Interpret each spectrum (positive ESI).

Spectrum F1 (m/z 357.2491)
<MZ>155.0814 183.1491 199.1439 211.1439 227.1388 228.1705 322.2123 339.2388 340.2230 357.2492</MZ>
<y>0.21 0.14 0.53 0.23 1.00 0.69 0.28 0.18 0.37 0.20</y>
<ann>"C7H11N2O2+" "C10H19N2O+" "C10H19N2O2+" "C11H19N2O2+" "C11H19N2O3+" "C11H22N3O2+" "C17H28N3O3+ (H2O + NH3 lost)" "C17H31N4O3+ (H2O lost)" "C17H30N3O4+ (NH3 lost)" "C17H33N4O4+ (precursor)"</ann>
Interpretation: The ion is C17H33N4O4+. Class: Carboxylic acids and derivatives. RT = 2.6 min

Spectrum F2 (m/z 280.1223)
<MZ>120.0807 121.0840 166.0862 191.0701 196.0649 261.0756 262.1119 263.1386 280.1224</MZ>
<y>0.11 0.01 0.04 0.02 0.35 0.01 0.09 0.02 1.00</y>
<ann>"C8H10N+" "" "" "" "C7H10N5S+ (C5H8O lost)" "" "C12H16N5S+ (H2O lost)" "" "C12H18N5OS+ (precursor)"</ann>
Interpretation: C12H18N5OS+; most likely C12H17N5OS as [M+H]+. No structure assigned. RT = 2.6 min.
Ranked candidates for C12H17N5OS [M+H]+: 0.41 CSc1nc(NCC=C(C)CO)c2c(ncn2C)n1; 0.06 CSc1nc(N(C)CC=C(C)CO)c2[nH]cnc2n1 (in silico); 0.53 not listed

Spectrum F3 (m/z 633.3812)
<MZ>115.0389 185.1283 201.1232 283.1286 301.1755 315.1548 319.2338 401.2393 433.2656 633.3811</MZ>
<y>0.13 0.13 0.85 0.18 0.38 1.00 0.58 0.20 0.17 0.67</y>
<ann>"C5H7O3+" "C9H17N2O2+" "C9H17N2O3+" "C13H19N2O5+" "C14H25N2O5+" "C14H23N2O6+" "C14H31N4O4+" "C18H33N4O6+" "C19H37N4O7+" "C28H53N6O10+ (precursor)"</ann>
Interpretation: C28H53N6O10+; most likely C28H52N6O10 as [M+H]+. No structure assigned. Class: Fatty Acyls. RT = 2.6 min

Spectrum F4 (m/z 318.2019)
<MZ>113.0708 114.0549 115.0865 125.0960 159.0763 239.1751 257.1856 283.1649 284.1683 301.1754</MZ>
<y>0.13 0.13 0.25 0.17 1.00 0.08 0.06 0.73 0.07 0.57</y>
<ann>"C5H9N2O+" "C5H8NO2+" "C5H11N2O+" "C8H13O+" "C6H11N2O3+" "C13H23N2O2+ (CH5NO3 lost)" "C13H25N2O3+ (CH3NO2 lost)" "C14H23N2O4+ (H2O + NH3 lost)" "" "C14H25N2O5+ (NH3 lost)"</ann>
Interpretation: Level 3: related to the [M+H]+ ion of 3-hydroxybutyroyl citrulline, CC(O)CC(=O)NC(CCCNC(N)=O)C(=O)O, with +C4H8 (+56.0626 Da). So [M+H]+ of C14H27N3O5. The scaffold is a hypothesis. RT = 2.7 min

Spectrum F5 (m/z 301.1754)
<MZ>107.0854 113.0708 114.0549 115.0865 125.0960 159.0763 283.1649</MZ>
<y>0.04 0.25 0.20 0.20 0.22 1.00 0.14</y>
<ann>"C8H11+" "C5H9N2O+" "C5H8NO2+" "C5H11N2O+" "C8H13O+" "C6H11N2O3+" "C14H23N2O4+ (H2O lost)"</ann>
Interpretation: The ion is C14H25N2O5+. Class: Carboxylic acids and derivatives. RT = 2.7 min

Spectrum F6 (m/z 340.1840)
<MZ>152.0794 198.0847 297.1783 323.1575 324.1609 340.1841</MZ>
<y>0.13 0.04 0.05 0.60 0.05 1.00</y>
<ann>"C5H11N3NaO+" "C6H13N3NaO3+" "C13H26N2NaO4+ (HNCO lost)" "C14H24N2NaO5+ (NH3 lost)" "" "C14H27N3NaO5+ (precursor)"</ann>
Interpretation: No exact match. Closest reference: 3-hydroxylauroyl citrulline, CCCCCCCCCC(O)CC(=O)NC(CCCNC(N)=O)C(=O)O ([M+Na]+ 396.2469), shifted by -56.0626 (-C4H8). Ion C14H27N3NaO5+, neutral C14H27N3O5. Suggests C4H8 fewer (shorter chain). RT = 2.7 min

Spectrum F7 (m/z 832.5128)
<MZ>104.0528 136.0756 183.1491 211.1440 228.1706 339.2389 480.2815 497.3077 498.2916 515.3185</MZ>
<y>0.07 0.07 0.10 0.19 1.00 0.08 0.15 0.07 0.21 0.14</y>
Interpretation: Not annotated. RT = 2.7 min

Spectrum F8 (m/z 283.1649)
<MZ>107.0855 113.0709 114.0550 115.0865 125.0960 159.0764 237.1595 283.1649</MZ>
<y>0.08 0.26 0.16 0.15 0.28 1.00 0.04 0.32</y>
<ann>"C8H11+" "C5H9N2O+" "C5H8NO2+" "C5H11N2O+" "C8H13O+" "C6H11N2O3+" "C13H21N2O2+ (CH2O2 lost)" "C14H23N2O4+ (precursor)"</ann>
Interpretation: The ion is C14H23N2O4+. RT = 2.7 min

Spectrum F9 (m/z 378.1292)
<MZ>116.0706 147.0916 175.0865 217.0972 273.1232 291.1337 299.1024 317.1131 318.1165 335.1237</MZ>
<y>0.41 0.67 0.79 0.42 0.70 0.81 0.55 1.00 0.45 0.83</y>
<ann>"C5H10NO2+" "C9H11N2+" "C10H11N2O+" "C12H13N2O2+" "C15H17N2O3+" "C15H19N2O4+ (C2HNO3 lost)" "C16H15N2O4+ (CH5NO3 lost)" "C16H17N2O5+ (CH3NO2 lost)" "" "C16H19N2O6+ (HNCO lost)"</ann>
Interpretation: The ion is C17H20N3O7+. This ion alone may not settle the call. RT = 2.8 min

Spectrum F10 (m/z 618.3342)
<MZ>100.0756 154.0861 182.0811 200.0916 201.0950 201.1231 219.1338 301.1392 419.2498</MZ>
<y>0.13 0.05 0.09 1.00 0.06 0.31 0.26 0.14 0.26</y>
<ann>"C5H10NO+" "C8H12NO2+" "C9H12NO3+" "C9H14NO4+" "" "C9H17N2O3+" "C9H19N2O4+" "C13H21N2O6+" "C18H35N4O7+"</ann>
Interpretation: C27H48N5O11+; most likely C27H47N5O11 as [M+H]+. No structure assigned. Class: Fatty Acyls. RT = 2.8 min

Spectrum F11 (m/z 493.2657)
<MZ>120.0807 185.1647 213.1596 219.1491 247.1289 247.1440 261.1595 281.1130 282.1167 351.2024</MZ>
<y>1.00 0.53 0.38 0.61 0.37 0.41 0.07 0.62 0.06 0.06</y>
<ann>"C8H10N+" "C10H21N2O+" "C11H21N2O2+" "C13H19N2O+" "C10H19N2O5+" "C14H19N2O2+" "C15H21N2O2+" "C13H17N2O5+" "" "C17H27N4O4+"</ann>
Interpretation: C24H37N4O7+; most likely C24H36N4O7 as [M+H]+. No structure assigned. RT = 2.8 min

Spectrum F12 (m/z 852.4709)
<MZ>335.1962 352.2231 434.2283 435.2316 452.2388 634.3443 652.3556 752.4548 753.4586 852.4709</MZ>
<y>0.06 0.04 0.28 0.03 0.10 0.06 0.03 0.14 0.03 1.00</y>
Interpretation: Not annotated. RT = 3.0 min

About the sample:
Organism or sample type: Streptomyces sp.
Mass spectrometer: Q Exactive
Run details: extract: methanol; time: 14 days; material: culture extract; medium: ISP-2 agar; method: C18 reversed phase, positive mode DDA, Q Exactive
Dataset: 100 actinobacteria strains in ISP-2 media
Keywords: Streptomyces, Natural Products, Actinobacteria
